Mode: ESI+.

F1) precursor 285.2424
285.2425 (1000)[C17H33O3+ (precursor)] 95.0860 (176)[C7H11+]
81.0705 (117)[C6H9+] 85.1018 (95)[C6H13+]
109.1016 (89)[C8H13+] 123.1170 (43)[C9H15+]
97.1017 (38)[C7H13+] 83.0861 (38)[C6H11+]
225.1268 (36) 211.2057 (35)[C14H27O+ (C3H6O2 lost)]
229.2159 (29)[C14H29O2+ (C3H4O lost)] 157.1013 (28)
119.0858 (25)[C9H11+] 111.1171 (25)[C8H15+]
243.1384 (25) 171.1171 (25)
169.0858 (24) 105.0703 (22)[C8H9+]
Call: Ion formula C17H33O3+; adduct and structure open. (p = 1.00). Retention time: 589 s.

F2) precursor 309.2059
115.0393 (1000)[C5H7O3+] 193.1224 (875)[C12H17O2+]
281.2111 (517)[C17H29O3+ (CO lost)] 221.1171 (499)[C13H17O3+ (C5H12O lost)]
165.0547 (426)[C9H9O3+] 137.0598 (384)[C8H9O2+]
133.1013 (322) 179.1067 (299)[C11H15O2+]
175.1118 (251)[C12H15O+] 253.1432 (246)
249.1848 (226)[C16H25O2+ (C2H4O2 lost)] 153.0547 (165)[C8H9O3+]
151.1118 (164)[C10H15O+] 197.0809 (149)[C10H13O4+]
147.1168 (145)[C11H15+] 119.0858 (140)[C9H11+]
83.0861 (134)[C6H11+] 239.1275 (128)[C13H19O4+ (C5H10 lost)]
Call: Ion formula C18H29O4+; adduct and structure open. (p = 1.00). Retention time: 590 s.

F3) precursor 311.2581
311.2580 (1000)[C19H35O3+ (precursor)] 81.0705 (318)[C6H9+]
95.0860 (299)[C7H11+] 83.0861 (285)[C6H11+]
121.1014 (243)[C9H13+] 97.1017 (204)[C7H13+]
135.1169 (191)[C10H15+] 93.0704 (171)[C7H9+]
107.0859 (135)[C8H11+] 109.1015 (121)[C8H13+]
79.0549 (97)[C6H7+] 149.1326 (79)[C11H17+]
123.1170 (75)[C9H15+] 97.0653 (58)[C6H9O+]
111.1172 (57)[C8H15+] 237.2213 (51)[C16H29O+ (C3H6O2 lost)]
137.1325 (47)[C10H17+] 219.2108 (46)[C16H27+ (C3H8O3 lost)]
Call: Ion formula C19H35O3+; adduct and structure open. (p = 1.00). Retention time: 594 s.

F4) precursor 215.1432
215.1430 (1000)[C15H19O+ (precursor)] 187.1481 (396)[C14H19+ (CO lost)]
95.0496 (343)[C6H7O+] 145.1012 (189)[C11H13+ (C4H6O lost)]
173.1325 (150)[C13H17+ (C2H2O lost)] 173.0962 (110)[C12H13O+ (C3H6 lost)]
172.1246 (107)[C13H16+•] 133.1013 (97)
197.1325 (78)[C15H17+ (H2O lost)] 119.0858 (71)[C9H11+ (C6H8O lost)]
159.0805 (65)[C11H11O+ (C4H8 lost)] 159.1168 (59)[C12H15+ (C3H4O lost)]
157.1012 (54)[C12H13+ (C3H6O lost)] 171.1167 (49)[C13H15+ (C2H4O lost)]
182.1091 (43)[C14H14+•] 131.0856 (42)[C10H11+ (C5H8O lost)]
200.1196 (40)[C14H16O+•] 121.1014 (37)[C9H13+ (C6H6O lost)]
Call: Ion formula C15H19O+; adduct and structure open. (p = 1.00). Retention time: 594 s.

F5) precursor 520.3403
184.0735 (1000)[C5H15NO4P+] 86.0970 (125)[C5H12N+]
125.0000 (73)[C2H6O4P+] 104.1075 (58)[C5H14NO+]
236.1494 (40)
Call: [M+H]+ of LPC 18:2, C26H50NO7P (rule-based lipid annotation). Double-bond position and branching are not determined. Retention time: 599 s.

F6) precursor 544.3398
184.0736 (1000)[C5H15NO4P+] 104.1075 (737)[C5H14NO+]
86.0971 (188)[C5H12N+] 544.3454 (140)[C28H51NO7P+ (precursor)]
125.0001 (96)[C2H6O4P+] 526.3303 (60)[C28H49NO6P+ (H2O lost)]
Call: LPC 20:4, C28H50NO7P, [M+H]+; lysophosphatidylcholine by its class-specific fragments. Retention time: 603 s.

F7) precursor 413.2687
123.0807 (1000)[C8H11O+] 207.1380 (859)[C13H19O2+]
151.0755 (781)[C9H11O2+] 205.1224 (649)[C13H17O2+]
381.2427 (610)[C25H33O3+ (CH4O lost)] 145.1013 (528)[C11H13+]
95.0497 (470)[C6H7O+] 173.0962 (413)[C12H13O+]
209.1534 (306)[C13H21O2+] 179.1068 (284)[C11H15O2+]
189.1274 (258)[C13H17O+] 413.2694 (247)[C26H37O4+ (precursor)]
191.1431 (236)[C13H19O+] 161.0961 (213)[C11H13O+]
163.1118 (206)[C11H15O+] 109.0651 (205)[C7H9O+]
133.1013 (188) 105.0703 (183)[C8H9+]
Call: Ion formula C26H37O4+; adduct and structure open. (p = 0.98). Retention time: 603 s.

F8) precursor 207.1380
207.1383 (1000)[C13H19O2+ (precursor)] 123.0808 (172)[C8H11O+ (C5H8O lost)]
169.0860 (107) 151.0755 (98)[C9H11O2+ (C4H8 lost)]
133.1013 (96) 151.1119 (88)[C10H15O+ (C3H4O lost)]
189.1639 (85) 171.1170 (82)[C13H15+ (2 H2O lost)]
95.0860 (79)[C7H11+] 147.1168 (74)[C11H15+ (C2H4O2 lost)]
119.0860 (72)[C9H11+ (C4H8O2 lost)] 105.0704 (69)[C8H9+]
97.0653 (62)[C6H9O+] 83.0862 (59)[C6H11+]
109.1014 (56)[C8H13+ (C5H6O2 lost)] 137.0963 (55)[C9H13O+ (C4H6O lost)]
123.1170 (54)[C9H15+ (C4H4O2 lost)] 165.1277 (54)[C11H17O+ (C2H2O lost)]
Call: Ion formula C13H19O2+; adduct and structure open. (p = 1.00). Retention time: 609 s.

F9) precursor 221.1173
221.1173 (1000)[C13H17O3+ (precursor)] 165.0548 (390)[C9H9O3+ (C4H8 lost)]
137.0598 (383)[C8H9O2+ (C5H8O lost)] 193.1225 (252)[C12H17O2+ (CO lost)]
161.0962 (113)[C11H13O+ (C2H4O2 lost)] 179.1068 (81)[C11H15O2+ (C2H2O lost)]
151.1118 (76)[C10H15O+ (C3H2O2 lost)] 175.1119 (74)[C12H15O+ (CH2O2 lost)]
125.0599 (72)[C7H9O2+ (C6H8O lost)] 133.1014 (53)
83.0862 (35)[C6H11+] 212.2195 (33)
203.1067 (29)[C13H15O2+ (H2O lost)] 123.1171 (29)[C9H15+ (C4H2O3 lost)]
95.0497 (28)[C6H7O+] 151.0753 (28)[C9H11O2+ (C4H6O lost)]
95.0860 (27)[C7H11+] 147.1169 (26)[C11H15+ (C2H2O3 lost)]
Call: Ion formula C13H17O3+; adduct and structure open. (p = 1.00). Retention time: 611 s.

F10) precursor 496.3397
184.0734 (1000)[C5H15NO4P+] 104.1074 (844)[C5H14NO+]
86.0970 (190)[C5H12N+] 496.3398 (181)[C24H51NO7P+ (precursor)]
478.3293 (89)[C24H49NO6P+ (H2O lost)] 125.0000 (78)[C2H6O4P+]
Call: Fragments are those of a lysophosphatidylcholine. Mass fits LPC 16:0, C24H50NO7P, as [M+H]+. Retention time: 615 s.

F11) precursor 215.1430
215.1432 (1000)[C15H19O+ (precursor)] 133.1013 (737)
200.1195 (257)[C14H16O+•] 173.1327 (183)[C13H17+ (C2H2O lost)]
95.0860 (157)[C7H11+] 145.1012 (156)[C11H13+ (C4H6O lost)]
187.1485 (141)[C14H19+ (CO lost)] 141.0104 (120)
95.0497 (92)[C6H7O+] 81.0706 (89)[C6H9+]
173.0963 (75)[C12H13O+ (C3H6 lost)] 159.0805 (64)[C11H11O+ (C4H8 lost)]
119.0859 (62)[C9H11+ (C6H8O lost)] 155.0258 (57)
197.1328 (57)[C15H17+ (H2O lost)] 159.1169 (57)[C12H15+ (C3H4O lost)]
157.1009 (55)[C12H13+ (C3H6O lost)] 169.1004 (55)
Call: Ion formula C15H19O+; adduct and structure open. (p = 1.00). Retention time: 619 s.

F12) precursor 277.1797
161.0959 (1000)[C11H13O+] 203.1064 (653)[C13H15O2+ (C4H10O lost)]
221.1169 (541)[C13H17O3+ (C4H8 lost)] 165.0544 (273)[C9H9O3+]
175.1115 (265)[C12H15O+] 179.1064 (187)[C11H15O2+ (C6H10O lost)]
219.1377 (81)[C14H19O2+ (C3H6O lost)] 163.0751 (69)[C10H11O2+]
137.0596 (36) 161.0603 (35)
Call: Ion formula C17H25O3+; adduct and structure open. (p = 1.00). Retention time: 620 s.
Chance of each structure for C17H24O3 [M+H]+: CC(C)(C)C1=CC(=CC(=O)CO)C=C(C(C)(C)C)C1=O, p=10%; none of these, p=90%

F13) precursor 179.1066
179.1065 (1000)[C11H15O2+ (precursor)] 137.0599 (759)[C8H9O2+ (C3H6 lost)]
133.1014 (545) 119.0859 (357)[C9H11+ (C2H4O2 lost)]
95.0860 (317)[C7H11+ (C4H4O2 lost)] 105.0704 (291)[C8H9+ (C3H6O2 lost)]
161.1326 (242) 161.0964 (239)[C11H13O+ (H2O lost)]
109.1014 (150)[C8H13+ (C3H2O2 lost)] 91.0547 (144)[C7H7+ (C4H8O2 lost)]
151.0758 (133)[C9H11O2+ (C2H4 lost)] 81.0706 (129)[C6H9+ (C5H6O2 lost)]
93.0705 (120)[C7H9+ (C4H6O2 lost)] 109.0652 (116)[C7H9O+ (C4H6O lost)]
135.1174 (104)[C10H15+ (CO2 lost)] 95.0496 (92)[C6H7O+ (C5H8O lost)]
133.0651 (81)[C9H9O+ (C2H6O lost)] 123.0802 (79)[C8H11O+ (C3H4O lost)]
Call: Ion formula C11H15O2+; adduct and structure open. (p = 1.00) Possibly an in-source product of F12. Retention time: 622 s.

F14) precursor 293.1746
293.1752 (1000)[C17H25O4+ (precursor)] 237.1123 (684)[C13H17O4+ (C4H8 lost)]
209.1174 (230)[C12H17O3+ (C5H8O lost)] 181.0498 (195)[C9H9O4+]
234.1936 (194) 219.1015 (101)[C13H15O3+ (C4H10O lost)]
191.1068 (96)[C12H15O2+] 153.0548 (71)[C8H9O3+]
251.1275 (64)[C14H19O4+ (C3H6 lost)] 233.1895 (56)
107.0860 (54)[C8H11+] 233.1538 (53)[C15H21O2+ (C2H4O2 lost)]
149.0966 (52)[C10H13O+] 111.0446 (51)[C6H7O2+]
121.1014 (48)[C9H13+] 275.2012 (47)
173.0960 (45)[C12H13O+] 145.1014 (44)[C11H13+]
Call: Tentative composition C17H25O4+. (p = 0.75). Retention time: 626 s.

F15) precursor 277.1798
235.1694 (1000)[C15H23O2+ (C2H2O lost)] 277.1800 (863)[C17H25O3+ (precursor)]
179.1068 (152)[C11H15O2+ (C6H10O lost)] 161.0962 (110)[C11H13O+]
221.1174 (80)[C13H17O3+ (C4H8 lost)] 203.1068 (76)[C13H15O2+ (C4H10O lost)]
165.0548 (33)
Call: Ion formula C17H25O3+; adduct and structure open. (p = 1.00). Retention time: 626 s.

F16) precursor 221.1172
161.0962 (1000)[C11H13O+ (C2H4O2 lost)] 165.0547 (659)[C9H9O3+ (C4H8 lost)]
221.1173 (590)[C13H17O3+ (precursor)] 179.1068 (495)[C11H15O2+ (C2H2O lost)]
175.1118 (216)[C12H15O+ (CH2O2 lost)] 203.1067 (169)[C13H15O2+ (H2O lost)]
123.1171 (153)[C9H15+ (C4H2O3 lost)] 137.0598 (153)[C8H9O2+ (C5H8O lost)]
133.1013 (60) 81.0705 (49)[C6H9+]
95.0860 (47)[C7H11+] 193.1224 (46)[C12H17O2+ (CO lost)]
105.0703 (41)[C8H9+] 137.1325 (31)
Call: Ion formula C13H17O3+; adduct and structure open. (p = 1.00). Retention time: 626 s.

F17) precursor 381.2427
381.2434 (1000)[C25H33O3+ (precursor)] 201.1275 (595)[C14H17O+]
171.1169 (565)[C13H15+] 95.0497 (407)[C6H7O+]
159.1169 (355)[C12H15+] 121.1015 (318)[C9H13+]
145.1013 (271)[C11H13+] 151.0755 (271)[C9H11O2+]
105.0703 (246)[C8H9+] 173.0962 (239)[C12H13O+]
207.1385 (200)[C13H19O2+] 163.1118 (194)[C11H15O+]
119.0858 (187)[C9H11+] 133.1012 (171)
181.1224 (146)[C11H17O2+] 183.1169 (145)[C14H15+]
107.0860 (144)[C8H11+] 93.0704 (136)[C7H9+]
Call: Ion formula C25H33O3+; adduct and structure open. (p = 1.00). Retention time: 628 s.

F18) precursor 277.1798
235.1694 (1000)[C15H23O2+ (C2H2O lost)] 277.1804 (856)[C17H25O3+ (precursor)]
161.0962 (365)[C11H13O+] 221.1175 (287)[C13H17O3+ (C4H8 lost)]
203.1068 (232)[C13H15O2+ (C4H10O lost)] 179.1068 (217)[C11H15O2+ (C6H10O lost)]
165.0549 (131)[C9H9O3+] 175.1120 (108)[C12H15O+]
221.1523 (94) 217.1587 (55)[C15H21O+ (C2H4O2 lost)]
245.1535 (54)[C16H21O2+ (CH4O lost)] 219.1377 (44)[C14H19O2+ (C3H6O lost)]
137.0599 (43)[C8H9O2+] 163.0753 (35)
95.0861 (31) 133.1013 (31)
Call: Ion formula C17H25O3+; adduct and structure open. (p = 1.00). Retention time: 632 s.

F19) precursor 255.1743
255.1747 (1000)[C18H23O+ (precursor)] 197.1326 (608)[C15H17+ (C3H6O lost)]
214.2166 (433) 213.1639 (325)[C16H21+ (C2H2O lost)]
211.1483 (216)[C16H19+ (C2H4O lost)] 135.0805 (167)[C9H11O+]
237.1640 (163)[C18H21+ (H2O lost)] 171.1168 (158)[C13H15+ (C5H8O lost)]
157.1013 (141)[C12H13+ (C6H10O lost)] 93.0704 (129)[C7H9+]
95.0860 (112)[C7H11+] 199.1117 (109)[C14H15O+ (C4H8 lost)]
169.1012 (107)[C13H13+ (C5H10O lost)] 182.1091 (104)[C14H14+•]
109.1015 (83)[C8H13+] 107.0860 (79)[C8H11+]
119.0858 (79)[C9H11+] 195.1171 (78)[C15H15+ (C3H8O lost)]
Call: Ion formula C18H23O+; adduct and structure open. (p = 0.99). Retention time: 635 s.

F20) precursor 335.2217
317.2111 (1000)[C20H29O3+ (H2O lost)] 163.0754 (923)[C10H11O2+]
261.1849 (798)[C17H25O2+ (C3H6O2 lost)] 135.1169 (274)[C10H15+]
175.1118 (216)[C12H15O+] 149.0961 (177)[C10H13O+]
217.1434 (146)[C11H21O4+] 289.2162 (145)[C19H29O2+ (CH2O2 lost)]
107.0859 (135)[C8H11+] 93.0704 (119)[C7H9+]
153.1274 (111)[C10H17O+] 335.2228 (87)[C20H31O4+ (precursor)]
97.0653 (66)[C6H9O+] 137.0961 (66)[C9H13O+]
81.0705 (64)[C6H9+] 79.0549 (62)[C6H7+]
199.1328 (61)[C11H19O3+] 163.1115 (51)[C11H15O+]
Call: C20H31O4+; most likely C20H30O4 as [M+H]+. No structure assigned. (p = 0.97). Retention time: 637 s.

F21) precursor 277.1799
137.0598 (1000)[C8H9O2+] 277.1801 (556)[C17H25O3+ (precursor)]
235.1694 (549)[C15H23O2+ (C2H2O lost)] 161.0962 (299)[C11H13O+]
221.1173 (194)[C13H17O3+ (C4H8 lost)] 203.1067 (171)[C13H15O2+ (C4H10O lost)]
179.1068 (151)[C11H15O2+ (C6H10O lost)] 81.0705 (142)[C6H9+]
175.1118 (119)[C12H15O+] 111.0445 (115)[C6H7O2+]
165.0548 (90)[C9H9O3+] 231.1747 (83)[C16H23O+ (CH2O2 lost)]
95.0861 (76)[C7H11+] 109.0652 (71)[C7H9O+]
133.1014 (71) 147.1168 (64)[C11H15+]
203.1797 (63)[C15H23+ (C2H2O3 lost)] 135.1170 (62)[C10H15+]
Call: Ion formula C17H25O3+; adduct and structure open. (p = 1.00). Retention time: 640 s.

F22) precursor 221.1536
137.0961 (1000)[C9H13O+ (C5H8O lost)] 161.0963 (633)[C11H13O+ (C3H8O lost)]
193.1590 (541)[C13H21O+ (CO lost)] 109.1015 (474)[C8H13+]
221.1533 (434)[C14H21O2+ (precursor)] 179.1069 (433)[C11H15O2+ (C3H6 lost)]
111.0809 (424)[C7H11O+] 165.0548 (399)
175.1482 (331)[C13H19+ (CH2O2 lost)] 165.0914 (308)[C10H13O2+ (C4H8 lost)]
121.0651 (298)[C8H9O+] 151.1119 (260)[C10H15O+ (C4H6O lost)]
133.1013 (252) 95.0860 (237)[C7H11+]
175.1116 (234)[C12H15O+ (C2H6O lost)] 153.0906 (223)[C9H13O2+ (C5H8 lost)]
83.0861 (212)[C6H11+] 107.0859 (208)[C8H11+]
Call: C14H21O2+; most likely C14H20O2 as [M+H]+. No structure assigned. (p = 0.77). Retention time: 645 s.
Chance of each structure for C14H20O2 [M+H]+: 2,6-Di-tert-butyl-1,4-benzoquinone, CC(C)(C)C1=CC(=O)C=C(C(C)(C)C)C1=O, p=28%; 3,5-Di-tert-butyl-o-benzoquinone, CC(C)(C)C1=CC(=O)C(=O)C(C(C)(C)C)=C1, p=7%; CC(C)(C)C1=CC(=O)C(C(C)(C)C)=CC1=O, p=5%; none of these, p=60%

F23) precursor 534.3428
213.1850 (1000)[C13H25O2+] 275.1643 (656)[C17H23O3+]
229.1586 (526)[C16H21O+] 517.3138 (423)
471.3110 (373)[C29H43O5+ (CH5NO2 lost)] 293.1745 (354)
247.1690 (334)[C16H23O2+] 237.1121 (296)[C13H17O4+]
149.0960 (260)[C10H13O+] 107.0859 (225)[C8H11+]
81.0706 (179)[C6H9+] 257.1545 (171)[C17H21O2+]
121.1016 (163)[C9H13+] 191.1076 (159)[C12H15O2+]
209.1175 (155)[C12H17O3+] 95.0861 (153)[C7H11+]
201.1640 (141)[C15H21+] 207.1380 (138)[C13H19O2+]
Call: C30H48NO7+; most likely C30H44O7 as [M+NH4]+. No structure assigned. (p = 0.95). Retention time: 658 s.

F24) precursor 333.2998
89.0603 (1000) 151.0965 (474)[C6H15O4+]
117.0547 (329)[C5H9O3+] 85.1017 (321)[C6H13+]
133.1015 (238) 91.0547 (229)[C7H7+]
133.0860 (208) 95.0861 (193)[C7H11+]
107.0860 (175)[C8H11+] 119.0861 (165)[C9H11+]
301.2161 (160) 81.0706 (159)[C6H9+]
109.1016 (158)[C8H13+] 135.1169 (150)[C10H15+]
121.1018 (145)[C9H13+] 145.1010 (120)
185.1328 (114) 273.2209 (97)
Call: C19H41O4+; most likely C19H40O4 as [M+H]+. No structure assigned. Class: Organooxygen compounds. (p = 0.94). Retention time: 659 s.
Chance of each structure for C19H40O4 [M+H]+: 2-[2-(2-tridecoxyethoxy)ethoxy]ethanol, CCCCCCCCCCCCCOCCOCCOCCO, p=47%; none of these, p=53%

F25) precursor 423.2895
423.2906 (1000)[C28H39O3+ (precursor)] 311.1642 (318)[C20H23O3+]
367.2273 (307)[C24H31O3+ (C4H8 lost)] 405.2799 (99)[C28H37O2+ (H2O lost)]
255.1014 (80)[C16H15O3+] 259.1698 (57)[C17H23O2+]
211.0757 (56)[C14H11O2+] 203.1076 (48)[C13H15O2+]
237.0915 (35)[C16H13O2+] 111.0809 (34)[C7H11O+]
109.1017 (33)[C8H13+] 107.0863 (33)[C8H11+]
95.0862 (31)[C7H11+] 157.1016 (30)[C12H13+]
93.0705 (30)[C7H9+] 149.0965 (28)[C10H13O+]
235.1122 (28)[C17H15O+] 121.1017 (28)[C9H13+]
Call: Ion formula C28H39O3+; adduct and structure open. (p = 0.98). Retention time: 660 s.

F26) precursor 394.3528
89.0603 (1000) 195.1229 (901)[C8H19O5+]
133.0860 (585) 85.1018 (348)[C6H13+]
233.1172 (328) 265.1433 (222)
377.3265 (118)[C21H45O5+ (NH3 lost)] 177.1124 (91)
151.0965 (90)[C6H15O4+] 107.0710 (83)[C4H11O3+]
117.0913 (71)[C6H13O2+] 283.1549 (56)
Call: C21H48NO5+; most likely C21H44O5 as [M+NH4]+. No structure assigned. Class: Organooxygen compounds. (p = 0.93). Retention time: 664 s.
Chance of each structure for C21H44O5 [M+NH4]+: 2-[2-[2-(2-tridecoxyethoxy)ethoxy]ethoxy]ethanol, CCCCCCCCCCCCCOCCOCCOCCOCCO, p=13%; 2-[2-[2-(2-tridecan-7-yloxyethoxy)ethoxy]ethoxy]ethanol, CCCCCCC(CCCCCC)OCCOCCOCCOCCO, p=6%; CCCCCCCCCCCC(C)OCCOCCOCCOCCO (in silico), p=4%; none of these, p=77%

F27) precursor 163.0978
122.0716 (1000)[C6H8N3+ (C2H3N lost)] 163.0979 (873)[C8H11N4+ (precursor)]
136.0870 (425)[C7H10N3+ (HCN lost)] 82.0532 (377)
123.0793 (350)[C6H9N3+•] 81.0453 (315)[C4H5N2+ (C4H6N2 lost)]
97.0765 (192)[C5H9N2+ (C3H2N2 lost)] 95.0609 (128)[C5H7N2+ (C3H4N2 lost)]
140.0819 (114) 121.0763 (37)
Call: Ion formula C8H11N4+; adduct and structure open. (p = 1.00). Retention time: 666 s.

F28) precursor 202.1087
161.0823 (1000)[C8H9N4+ (C2H3N lost)] 202.1087 (392)[C10H12N5+ (precursor)]
120.0559 (246)[C6H6N3+ (C4H6N2 lost)] 179.0929 (169)
79.0296 (107)[C4H3N2+] 93.0453 (91)[C5H5N2+]
121.0636 (86) 134.0713 (74)[C7H8N3+ (C3H4N2 lost)]
162.0899 (64) 175.0979 (57)[C9H11N4+ (HCN lost)]
179.0065 (49) 129.1469 (45)
142.1592 (40) 136.0871 (37)
150.0663 (32)
Call: Ion formula C10H12N5+; adduct and structure open. (p = 0.99). Retention time: 672 s.

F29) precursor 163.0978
122.0716 (1000)[C6H8N3+ (C2H3N lost)] 163.0979 (914)[C8H11N4+ (precursor)]
136.0870 (477)[C7H10N3+ (HCN lost)] 82.0531 (377)
123.0793 (361)[C6H9N3+•] 81.0453 (333)[C4H5N2+ (C4H6N2 lost)]
97.0765 (190)[C5H9N2+ (C3H2N2 lost)] 140.0819 (143)
95.0609 (136)[C5H7N2+ (C3H4N2 lost)] 121.0762 (46)[C7H9N2+ (CH2N2 lost)]
Call: Ion formula C8H11N4+; adduct and structure open. (p = 1.00). Retention time: 672 s.

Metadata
Source given for the study: environmental samples
Acquired on: Q Exactive
Preparation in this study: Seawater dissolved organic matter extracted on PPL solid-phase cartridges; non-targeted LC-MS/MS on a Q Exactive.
Extract: PPL solid-phase extraction
Material: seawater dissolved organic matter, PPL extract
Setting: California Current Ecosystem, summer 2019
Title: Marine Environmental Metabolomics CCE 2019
